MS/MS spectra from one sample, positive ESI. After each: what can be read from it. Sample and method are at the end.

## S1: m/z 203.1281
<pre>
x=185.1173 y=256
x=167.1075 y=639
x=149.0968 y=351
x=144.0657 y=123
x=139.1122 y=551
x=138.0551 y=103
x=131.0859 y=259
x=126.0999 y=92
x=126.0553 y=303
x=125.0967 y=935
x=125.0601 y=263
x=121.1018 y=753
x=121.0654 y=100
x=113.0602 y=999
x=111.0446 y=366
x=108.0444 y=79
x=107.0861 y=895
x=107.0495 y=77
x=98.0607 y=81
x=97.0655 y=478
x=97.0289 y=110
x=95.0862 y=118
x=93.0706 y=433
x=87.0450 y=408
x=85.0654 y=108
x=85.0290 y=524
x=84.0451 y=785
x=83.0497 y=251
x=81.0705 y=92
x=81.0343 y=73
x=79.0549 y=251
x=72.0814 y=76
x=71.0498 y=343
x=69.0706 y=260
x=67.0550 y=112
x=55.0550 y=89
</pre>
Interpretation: Ion formula C10H19O4+; adduct and structure open. (p = 1.00). tR 6.1 min.
Annotated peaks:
  185.1173: C10H17O3+ (loss of H2O)
  167.1075: C10H15O2+ (loss of 2 H2O)
  149.0968: C10H13O+ (loss of 3 H2O)
  139.1122: C9H15O+ (loss of CH2O2 + H2O)
  131.0859: C10H11+ (loss of H8O4)
  125.0967: C8H13O+ (loss of C2H6O3)
  125.0601: C7H9O2+ (loss of C3H10O2)
  121.1018: C9H13+ (loss of CH6O4)
  121.0654: C8H9O+ (loss of C2H10O3)
  113.0602: C6H9O2+ (loss of C4H10O2)
  111.0446: C6H7O2+ (loss of C4H12O2)
  107.0861: C8H11+ (loss of C2H8O4)
  107.0495: C7H7O+ (loss of C3H12O3)
  97.0655: C6H9O+
  97.0289: C5H5O2+
  95.0862: C7H11+
  93.0706: C7H9+
  87.0450: C4H7O2+
  85.0654: C5H9O+
  85.0290: C4H5O2+
  83.0497: C5H7O+
  81.0705: C6H9+
  81.0343: C5H5O+
  79.0549: C6H7+
  71.0498: C4H7O+
  69.0706: C5H9+
  67.0550: C5H7+
  55.0550: C4H7+

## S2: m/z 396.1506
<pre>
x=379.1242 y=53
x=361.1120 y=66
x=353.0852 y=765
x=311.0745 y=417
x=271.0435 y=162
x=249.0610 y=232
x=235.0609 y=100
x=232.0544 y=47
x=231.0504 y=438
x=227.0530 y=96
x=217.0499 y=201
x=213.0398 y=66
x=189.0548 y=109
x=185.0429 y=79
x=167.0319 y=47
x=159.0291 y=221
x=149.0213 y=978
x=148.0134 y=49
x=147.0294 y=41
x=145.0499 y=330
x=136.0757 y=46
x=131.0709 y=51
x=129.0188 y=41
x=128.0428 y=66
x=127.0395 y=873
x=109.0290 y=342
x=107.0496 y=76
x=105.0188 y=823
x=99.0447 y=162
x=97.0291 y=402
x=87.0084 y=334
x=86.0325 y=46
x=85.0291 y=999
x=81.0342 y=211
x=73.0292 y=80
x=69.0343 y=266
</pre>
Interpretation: C15H26NO11+; most likely C15H22O11 as [M+NH4]+. No structure assigned. (p = 0.94). tR 5.9 min.
Annotated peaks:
  249.0610: C9H13O8+
  235.0609: C12H11O5+
  231.0504: C9H11O7+
  217.0499: C12H9O4+
  213.0398: C9H9O6+
  189.0548: C11H9O3+
  159.0291: C6H7O5+
  147.0294: C5H7O5+
  145.0499: C6H9O4+
  131.0709: C6H11O3+
  129.0188: C5H5O4+
  127.0395: C6H7O3+
  109.0290: C6H5O2+
  107.0496: C7H7O+
  105.0188: C3H5O4+
  99.0447: C5H7O2+
  97.0291: C5H5O2+
  87.0084: C3H3O3+
  85.0291: C4H5O2+
  81.0342: C5H5O+
  73.0292: C3H5O2+
  69.0343: C4H5O+

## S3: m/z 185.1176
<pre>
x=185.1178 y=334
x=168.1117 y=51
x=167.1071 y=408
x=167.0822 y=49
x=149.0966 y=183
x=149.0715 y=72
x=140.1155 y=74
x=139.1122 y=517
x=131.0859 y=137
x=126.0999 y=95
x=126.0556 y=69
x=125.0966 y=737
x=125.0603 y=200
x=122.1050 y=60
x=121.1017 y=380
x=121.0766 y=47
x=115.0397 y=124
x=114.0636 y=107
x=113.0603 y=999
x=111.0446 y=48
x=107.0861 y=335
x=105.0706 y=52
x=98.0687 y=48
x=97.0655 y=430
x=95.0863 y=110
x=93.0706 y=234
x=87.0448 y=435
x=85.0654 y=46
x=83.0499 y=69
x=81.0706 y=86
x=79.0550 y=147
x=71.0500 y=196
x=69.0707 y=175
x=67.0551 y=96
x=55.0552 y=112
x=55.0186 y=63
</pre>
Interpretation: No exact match. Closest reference: 3-hydroxy-4-decenoic acid, CCCCCC=CC(O)CC(=O)O ([M+H-H2O]+ 169.1223), shifted by +15.9949 (+O). Ion formula C10H17O3+. The formula is firmer than the structure. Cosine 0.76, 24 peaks. May be an in-source fragment of S1. tR 6.1 min.
Annotated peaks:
  185.1178: C10H17O3+ (precursor)
  167.1071: C10H15O2+ (loss of H2O)
  149.0966: C10H13O+ (loss of 2 H2O)
  139.1122: C9H15O+ (loss of CH2O2)
  131.0859: C10H11+ (loss of 3 H2O)
  125.0966: C8H13O+ (loss of C2H4O2)
  125.0603: C7H9O2+ (loss of C3H8O)
  115.0397: C5H7O3+ (loss of C5H10)
  113.0603: C6H9O2+ (loss of C4H8O)
  111.0446: C6H7O2+ (loss of C4H10O)
  107.0861: C8H11+ (loss of C2H6O3)
  105.0706: C8H9+ (loss of C2H8O3)
  97.0655: C6H9O+ (loss of C4H8O2)
  95.0863: C7H11+ (loss of C3H6O3)
  93.0706: C7H9+ (loss of C3H8O3)
  87.0448: C4H7O2+ (loss of C6H10O)
  85.0654: C5H9O+
  83.0499: C5H7O+
  81.0706: C6H9+
  79.0550: C6H7+
  71.0500: C4H7O+
  69.0707: C5H9+
  67.0551: C5H7+
  55.0552: C4H7+

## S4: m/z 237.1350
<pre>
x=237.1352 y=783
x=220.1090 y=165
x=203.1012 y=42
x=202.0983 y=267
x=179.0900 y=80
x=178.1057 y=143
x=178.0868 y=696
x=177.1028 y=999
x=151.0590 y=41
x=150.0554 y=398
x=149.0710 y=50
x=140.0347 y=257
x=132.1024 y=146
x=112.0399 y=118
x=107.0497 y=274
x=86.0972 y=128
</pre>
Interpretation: Ion formula C11H17N4O2+; adduct and structure open. (p = 0.98). tR 6.0 min.
Annotated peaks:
  237.1352: C11H17N4O2+ (precursor)
  220.1090: C11H14N3O2+ (loss of NH3)
  202.0983: C11H12N3O+ (loss of H2O + NH3)
  178.0868: C10H12NO2+ (loss of CH5N3)
  177.1028: C10H13N2O+ (loss of CH4N2O)
  150.0554: C8H8NO2+ (loss of C3H9N3)
  149.0710: C8H9N2O+ (loss of C3H8N2O)
  132.1024: C6H14NO2+
  112.0399: C5H6NO2+
  107.0497: C7H7O+
  86.0972: C5H12N+

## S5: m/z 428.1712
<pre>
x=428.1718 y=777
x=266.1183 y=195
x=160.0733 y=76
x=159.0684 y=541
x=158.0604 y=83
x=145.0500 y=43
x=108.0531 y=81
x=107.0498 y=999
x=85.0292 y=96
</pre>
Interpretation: C23H26NO7+; most likely C23H25NO7 as [M+H]+. No structure assigned. (p = 0.75). tR 6.0 min.
Annotated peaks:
  428.1718: C23H26NO7+ (precursor)
  266.1183: C17H16NO2+
  159.0684: C10H9NO+•
  158.0604: C10H8NO+
  145.0500: C6H9O4+
  107.0498: C7H7O+
  85.0292: C4H5O2+

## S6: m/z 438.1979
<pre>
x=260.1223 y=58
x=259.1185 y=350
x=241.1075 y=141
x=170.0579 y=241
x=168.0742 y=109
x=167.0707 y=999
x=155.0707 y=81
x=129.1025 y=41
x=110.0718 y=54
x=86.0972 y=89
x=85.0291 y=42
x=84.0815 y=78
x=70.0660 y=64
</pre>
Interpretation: C18H32NO11+; most likely C18H28O11 as [M+NH4]+. No structure assigned. (p = 0.99). tR 5.7 min.
Annotated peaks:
  259.1185: C12H19O6+
  241.1075: C12H17O5+
  170.0579: C8H10O4+•
  167.0707: C9H11O3+
  155.0707: C8H11O3+
  85.0291: C4H5O2+
Ranked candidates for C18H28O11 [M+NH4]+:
  0.12 COc1cc(CO)cc(OC)c1OC(CO)COC1OC(CO)C(O)C(O)C1O (in silico)
  0.88 not listed

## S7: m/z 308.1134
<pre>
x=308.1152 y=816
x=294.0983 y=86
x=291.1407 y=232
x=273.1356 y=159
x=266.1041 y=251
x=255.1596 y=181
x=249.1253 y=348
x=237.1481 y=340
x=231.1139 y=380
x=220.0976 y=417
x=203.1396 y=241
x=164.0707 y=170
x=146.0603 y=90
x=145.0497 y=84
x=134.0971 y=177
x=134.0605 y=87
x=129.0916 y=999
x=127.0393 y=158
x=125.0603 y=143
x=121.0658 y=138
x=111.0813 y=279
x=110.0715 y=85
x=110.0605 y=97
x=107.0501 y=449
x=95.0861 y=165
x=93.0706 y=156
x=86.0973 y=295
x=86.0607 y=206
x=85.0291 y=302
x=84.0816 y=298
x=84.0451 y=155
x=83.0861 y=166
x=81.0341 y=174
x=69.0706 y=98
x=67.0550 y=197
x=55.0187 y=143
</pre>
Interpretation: Ion formula probably C15H18NO6+. (p = 0.83). tR 6.0 min.
Annotated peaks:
  308.1152: C15H18NO6+ (precursor)
  294.0983: C14H16NO6+ (loss of CH2)
  266.1041: C13H16NO5+ (loss of C2H2O)
  220.0976: C12H14NO3+ (loss of C3H4O3)
  164.0707: C9H10NO2+
  146.0603: C9H8NO+
  145.0497: C6H9O4+
  134.0971: C9H12N+
  134.0605: C8H8NO+
  129.0916: C7H13O2+
  127.0393: C6H7O3+
  125.0603: C7H9O2+
  121.0658: C8H9O+
  111.0813: C7H11O+
  110.0605: C6H8NO+
  107.0501: C7H7O+
  95.0861: C7H11+
  93.0706: C7H9+
  86.0973: C5H12N+
  86.0607: C4H8NO+
  85.0291: C4H5O2+
  84.0816: C5H10N+
  84.0451: C4H6NO+
  83.0861: C6H11+
  81.0341: C5H5O+
  69.0706: C5H9+
  67.0550: C5H7+
  55.0187: C3H3O+

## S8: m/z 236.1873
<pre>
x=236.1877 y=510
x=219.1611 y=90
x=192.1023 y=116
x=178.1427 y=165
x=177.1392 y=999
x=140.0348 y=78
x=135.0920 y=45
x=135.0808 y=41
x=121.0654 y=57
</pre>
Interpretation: C12H22N5+; most likely C12H21N5 as [M+H]+. No structure assigned. (p = 0.97). tR 6.3 min.
Annotated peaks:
  236.1877: C12H22N5+ (precursor)
  219.1611: C12H19N4+ (loss of NH3)
  177.1392: C11H17N2+ (loss of CH5N3)
  135.0920: C8H11N2+

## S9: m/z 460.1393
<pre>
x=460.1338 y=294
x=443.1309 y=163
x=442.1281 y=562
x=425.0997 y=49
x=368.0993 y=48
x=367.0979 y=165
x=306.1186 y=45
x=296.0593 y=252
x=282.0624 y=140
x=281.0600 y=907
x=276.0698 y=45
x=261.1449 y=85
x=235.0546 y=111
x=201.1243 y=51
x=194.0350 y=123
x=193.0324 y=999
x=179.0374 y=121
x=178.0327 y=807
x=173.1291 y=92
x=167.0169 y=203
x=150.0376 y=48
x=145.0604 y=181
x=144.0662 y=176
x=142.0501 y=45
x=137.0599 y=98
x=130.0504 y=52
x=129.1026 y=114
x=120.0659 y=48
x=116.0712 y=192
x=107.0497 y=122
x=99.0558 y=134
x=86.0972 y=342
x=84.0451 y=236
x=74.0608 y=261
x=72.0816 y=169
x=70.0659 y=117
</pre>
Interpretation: Formula only (level 4): C19H18FN7O6, [M+H]+. tR 5.8 min.
Annotated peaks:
  442.1281: C19H17FN7O5+ (loss of H2O)
  367.0979: C17H12FN6O3+ (loss of C2H7NO3)
  296.0593: C14H7FN5O2+
  281.0600: C13H6FN6O+
  144.0662: C6H10NO3+
  142.0501: C6H8NO3+
  130.0504: C5H8NO3+
  129.1026: C6H13N2O+
  120.0659: C4H10NO3+
  116.0712: C5H10NO2+
  107.0497: C7H7O+
  99.0558: C4H7N2O+
  86.0972: C5H12N+
  84.0451: C4H6NO+
  74.0608: C3H8NO+
  72.0816: C4H10N+
  70.0659: C4H8N+

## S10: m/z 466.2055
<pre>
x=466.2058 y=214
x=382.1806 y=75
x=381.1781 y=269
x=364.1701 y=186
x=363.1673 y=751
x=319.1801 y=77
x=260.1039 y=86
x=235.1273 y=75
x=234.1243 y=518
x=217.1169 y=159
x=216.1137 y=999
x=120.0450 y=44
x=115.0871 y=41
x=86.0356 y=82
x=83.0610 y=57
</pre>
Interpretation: Unassigned. tR 5.8 min.

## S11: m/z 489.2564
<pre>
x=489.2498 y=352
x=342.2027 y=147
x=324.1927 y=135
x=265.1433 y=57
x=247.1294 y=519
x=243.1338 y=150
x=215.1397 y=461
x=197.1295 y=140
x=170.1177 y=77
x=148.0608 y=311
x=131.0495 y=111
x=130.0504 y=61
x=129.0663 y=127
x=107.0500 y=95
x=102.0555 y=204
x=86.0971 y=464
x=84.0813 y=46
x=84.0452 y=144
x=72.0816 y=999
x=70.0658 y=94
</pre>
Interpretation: C21H37N4O9+; most likely C21H36N4O9 as [M+H]+. No structure assigned. Likely class: Polypeptides. (p = 0.98). tR 5.8 min.
Annotated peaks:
  324.1927: C16H26N3O4+
  247.1294: C10H19N2O5+
  215.1397: C10H19N2O3+
  197.1295: C10H17N2O2+
  170.1177: C9H16NO2+
  148.0608: C5H10NO4+
  131.0495: C9H7O+
  130.0504: C5H8NO3+
  129.0663: C5H9N2O2+
  107.0500: C7H7O+
  102.0555: C4H8NO2+
  86.0971: C5H12N+
  84.0813: C5H10N+
  84.0452: C4H6NO+
  72.0816: C4H10N+
  70.0658: C4H8N+
Ranked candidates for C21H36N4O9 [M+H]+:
  0.06 CC(C)CC(NC(=O)C(N)CCC(=O)O)C(=O)NC(C(=O)NC(CCC(=O)O)C(=O)O)C(C)C (in silico)
  0.04 CCC(C)C(NC(=O)C(N)CCC(=O)O)C(=O)NC(C(=O)NC(CCC(=O)O)C(=O)O)C(C)C (in silico)
  0.90 not listed

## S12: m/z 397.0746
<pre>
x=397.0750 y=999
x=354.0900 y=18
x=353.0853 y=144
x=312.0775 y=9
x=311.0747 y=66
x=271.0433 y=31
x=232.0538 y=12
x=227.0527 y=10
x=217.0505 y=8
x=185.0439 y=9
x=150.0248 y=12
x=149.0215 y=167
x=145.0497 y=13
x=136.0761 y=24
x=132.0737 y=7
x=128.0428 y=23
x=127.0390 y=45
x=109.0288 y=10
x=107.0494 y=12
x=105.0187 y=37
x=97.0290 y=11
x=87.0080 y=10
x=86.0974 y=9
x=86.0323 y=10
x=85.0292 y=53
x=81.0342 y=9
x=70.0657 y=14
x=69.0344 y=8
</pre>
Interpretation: C15H18NaO11+; most likely C15H18O11 as [M+Na]+. No structure assigned. Likely class: Organooxygen compounds. (p = 0.98). tR 5.9 min.
Annotated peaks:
  397.0750: C15H18NaO11+ (precursor)
  353.0853: C14H18NaO9+ (loss of CO2)
  311.0747: C12H16NaO8+ (loss of C3H2O3)
  271.0433: C9H12NaO8+
  217.0505: C12H9O4+
  185.0439: C6H10NaO5+
  149.0215: C6H6NaO3+
  145.0497: C6H9O4+
  127.0390: C6H7O3+
  109.0288: C6H5O2+
  107.0494: C7H7O+
  105.0187: C3H5O4+
  97.0290: C5H5O2+
  87.0080: C3H3O3+
  85.0292: C4H5O2+
  81.0342: C5H5O+
  69.0344: C4H5O+
Ranked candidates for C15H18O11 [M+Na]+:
  0.10 Cc1occc(=O)c1OC1OC(COC(=O)CC(=O)O)C(O)C(O)C1O (in silico)
  0.90 not listed

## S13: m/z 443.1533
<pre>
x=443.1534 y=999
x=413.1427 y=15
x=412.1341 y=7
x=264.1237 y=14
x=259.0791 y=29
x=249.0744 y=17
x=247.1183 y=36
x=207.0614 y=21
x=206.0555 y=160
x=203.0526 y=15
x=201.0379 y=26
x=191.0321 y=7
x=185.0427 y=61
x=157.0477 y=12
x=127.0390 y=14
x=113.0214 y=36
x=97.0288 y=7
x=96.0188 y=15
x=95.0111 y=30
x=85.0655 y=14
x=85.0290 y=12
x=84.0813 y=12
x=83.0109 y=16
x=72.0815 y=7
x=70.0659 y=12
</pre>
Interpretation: C18H28NaO11+; most likely C18H28O11 as [M+Na]+. No structure assigned. (p = 0.97). tR 5.7 min.
Annotated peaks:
  443.1534: C18H28NaO11+ (precursor)
  249.0744: C11H14NaO5+
  247.1183: C11H19O6+
  206.0555: C9H11NaO4+•
  201.0379: C6H10NaO6+
  191.0321: C8H8NaO4+
  185.0427: C6H10NaO5+
  157.0477: C5H10NaO4+
  127.0390: C6H7O3+
  113.0214: C3H6NaO3+
  97.0288: C5H5O2+
  95.0111: C3H4NaO2+
  85.0655: C5H9O+
  85.0290: C4H5O2+
  83.0109: C2H4NaO2+

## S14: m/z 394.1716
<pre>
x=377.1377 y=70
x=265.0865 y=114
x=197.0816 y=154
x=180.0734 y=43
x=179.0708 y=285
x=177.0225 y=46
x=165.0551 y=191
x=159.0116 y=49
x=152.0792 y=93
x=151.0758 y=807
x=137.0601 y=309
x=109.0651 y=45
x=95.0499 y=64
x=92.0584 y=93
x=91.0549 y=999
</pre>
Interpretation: C16H28NO10+; most likely C16H24O10 as [M+NH4]+. No structure assigned. (p = 0.93). tR 6.0 min.
Annotated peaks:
  197.0816: C10H13O4+
  179.0708: C10H11O3+
  165.0551: C9H9O3+
  151.0758: C9H11O2+
  137.0601: C8H9O2+
  109.0651: C7H9O+
  95.0499: C6H7O+
  91.0549: C7H7+

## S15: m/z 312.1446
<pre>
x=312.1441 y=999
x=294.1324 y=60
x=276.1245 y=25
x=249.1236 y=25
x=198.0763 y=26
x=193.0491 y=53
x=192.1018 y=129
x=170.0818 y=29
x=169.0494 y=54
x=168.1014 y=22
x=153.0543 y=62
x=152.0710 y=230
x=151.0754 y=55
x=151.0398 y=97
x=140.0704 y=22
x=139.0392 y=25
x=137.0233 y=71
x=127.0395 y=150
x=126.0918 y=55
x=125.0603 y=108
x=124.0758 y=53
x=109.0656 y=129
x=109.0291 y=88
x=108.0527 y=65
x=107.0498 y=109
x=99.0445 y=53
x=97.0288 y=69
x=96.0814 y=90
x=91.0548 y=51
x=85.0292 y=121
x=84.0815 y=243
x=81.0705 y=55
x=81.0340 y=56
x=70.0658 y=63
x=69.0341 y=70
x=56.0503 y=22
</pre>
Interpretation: Ion formula C15H22NO6+; adduct and structure open. (p = 0.94). tR 5.7 min.
Annotated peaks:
  312.1441: C15H22NO6+ (precursor)
  276.1245: C15H18NO4+ (loss of 2 H2O)
  198.0763: C9H12NO4+
  170.0818: C8H12NO3+
  169.0494: C8H9O4+
  152.0710: C8H10NO2+
  151.0754: C9H11O2+
  151.0398: C8H7O3+
  140.0704: C7H10NO2+
  139.0392: C7H7O3+
  137.0233: C7H5O3+
  127.0395: C6H7O3+
  126.0918: C7H12NO+
  125.0603: C7H9O2+
  124.0758: C7H10NO+
  109.0656: C7H9O+
  109.0291: C6H5O2+
  107.0498: C7H7O+
  99.0445: C5H7O2+
  97.0288: C5H5O2+
  96.0814: C6H10N+
  91.0548: C7H7+
  85.0292: C4H5O2+
  84.0815: C5H10N+
  81.0705: C6H9+
  81.0340: C5H5O+
  70.0658: C4H8N+
  69.0341: C4H5O+
  56.0503: C3H6N+

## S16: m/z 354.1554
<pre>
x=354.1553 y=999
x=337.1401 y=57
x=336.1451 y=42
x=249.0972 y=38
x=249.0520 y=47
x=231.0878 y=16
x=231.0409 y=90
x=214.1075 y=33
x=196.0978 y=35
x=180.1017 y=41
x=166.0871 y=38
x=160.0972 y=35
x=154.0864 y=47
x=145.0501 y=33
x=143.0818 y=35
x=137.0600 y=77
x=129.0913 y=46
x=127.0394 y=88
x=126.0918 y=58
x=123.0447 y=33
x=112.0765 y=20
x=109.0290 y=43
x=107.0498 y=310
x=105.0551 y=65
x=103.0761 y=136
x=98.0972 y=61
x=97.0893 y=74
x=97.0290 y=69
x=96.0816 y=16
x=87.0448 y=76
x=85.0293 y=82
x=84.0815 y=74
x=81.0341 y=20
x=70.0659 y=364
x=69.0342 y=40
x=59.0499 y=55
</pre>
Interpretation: Ion formula probably C17H24NO7+. (p = 0.61). tR 6.1 min.
Annotated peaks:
  354.1553: C17H24NO7+ (precursor)
  336.1451: C17H22NO6+ (loss of H2O)
  231.0878: C10H15O6+
  214.1075: C10H16NO4+
  196.0978: C10H14NO3+
  166.0871: C9H12NO2+
  160.0972: C7H14NO3+
  154.0864: C8H12NO2+
  145.0501: C6H9O4+
  137.0600: C8H9O2+
  129.0913: C7H13O2+
  127.0394: C6H7O3+
  126.0918: C7H12NO+
  123.0447: C7H7O2+
  112.0765: C6H10NO+
  109.0290: C6H5O2+
  107.0498: C7H7O+
  105.0551: C4H9O3+
  103.0761: C5H11O2+
  98.0972: C6H12N+
  97.0290: C5H5O2+
  96.0816: C6H10N+
  87.0448: C4H7O2+
  85.0293: C4H5O2+
  84.0815: C5H10N+
  81.0341: C5H5O+
  70.0659: C4H8N+
  69.0342: C4H5O+
  59.0499: C3H7O+

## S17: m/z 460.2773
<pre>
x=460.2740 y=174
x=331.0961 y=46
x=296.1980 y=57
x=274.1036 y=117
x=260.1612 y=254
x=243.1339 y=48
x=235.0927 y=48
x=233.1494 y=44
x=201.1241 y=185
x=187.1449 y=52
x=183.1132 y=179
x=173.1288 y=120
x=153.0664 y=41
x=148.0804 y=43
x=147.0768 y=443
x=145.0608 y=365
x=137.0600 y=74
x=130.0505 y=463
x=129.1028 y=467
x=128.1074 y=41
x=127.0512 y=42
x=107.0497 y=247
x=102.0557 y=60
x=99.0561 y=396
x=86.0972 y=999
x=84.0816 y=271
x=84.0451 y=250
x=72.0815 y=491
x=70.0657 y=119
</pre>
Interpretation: C20H38N5O7+; most likely C20H37N5O7 as [M+H]+. No structure assigned. (p = 0.92). tR 5.9 min.
Annotated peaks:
  460.2740: C20H38N5O7+ (precursor)
  296.1980: C15H26N3O3+
  260.1612: C11H22N3O4+
  201.1241: C9H17N2O3+
  187.1449: C9H19N2O2+
  183.1132: C9H15N2O2+
  173.1288: C8H17N2O2+
  153.0664: C7H9N2O2+
  147.0768: C5H11N2O3+
  145.0608: C5H9N2O3+
  137.0600: C8H9O2+
  130.0505: C5H8NO3+
  129.1028: C6H13N2O+
  128.1074: C7H14NO+
  127.0512: C5H7N2O2+
  107.0497: C7H7O+
  102.0557: C4H8NO2+
  99.0561: C4H7N2O+
  86.0972: C5H12N+
  84.0816: C5H10N+
  84.0451: C4H6NO+
  72.0815: C4H10N+
  70.0657: C4H8N+

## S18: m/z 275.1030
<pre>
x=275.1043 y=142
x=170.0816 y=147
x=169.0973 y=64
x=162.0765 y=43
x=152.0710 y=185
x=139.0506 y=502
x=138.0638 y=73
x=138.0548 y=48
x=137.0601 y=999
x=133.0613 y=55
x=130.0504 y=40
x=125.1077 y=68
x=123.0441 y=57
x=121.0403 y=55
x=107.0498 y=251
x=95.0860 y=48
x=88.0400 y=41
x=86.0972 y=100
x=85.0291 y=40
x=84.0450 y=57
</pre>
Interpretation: C14H15N2O4+; most likely C14H14N2O4 as [M+H]+. No structure assigned. (p = 0.93). tR 5.8 min.
Annotated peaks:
  275.1043: C14H15N2O4+ (precursor)
  170.0816: C8H12NO3+
  152.0710: C8H10NO2+
  139.0506: C6H7N2O2+
  138.0548: C7H8NO2+
  137.0601: C8H9O2+
  133.0613: C4H9N2O3+
  130.0504: C5H8NO3+
  123.0441: C7H7O2+
  121.0403: C6H5N2O+
  107.0498: C7H7O+
  95.0860: C7H11+
  88.0400: C3H6NO2+
  85.0291: C4H5O2+
  84.0450: C4H6NO+

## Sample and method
Organism or sample type: Cyrtopodium glutiniferum
MS platform: Q Exactive Plus
Preparation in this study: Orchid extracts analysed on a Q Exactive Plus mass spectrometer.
Study design: Extracts of the orchid Cyrtopodium glutiniferum from the Brazilian Atlantic Forest were profiled by LC-MS for bioprospecting of potentially therapeutic compounds. Runs come from two sample groups, each with three samples injected in triplicate.
Project: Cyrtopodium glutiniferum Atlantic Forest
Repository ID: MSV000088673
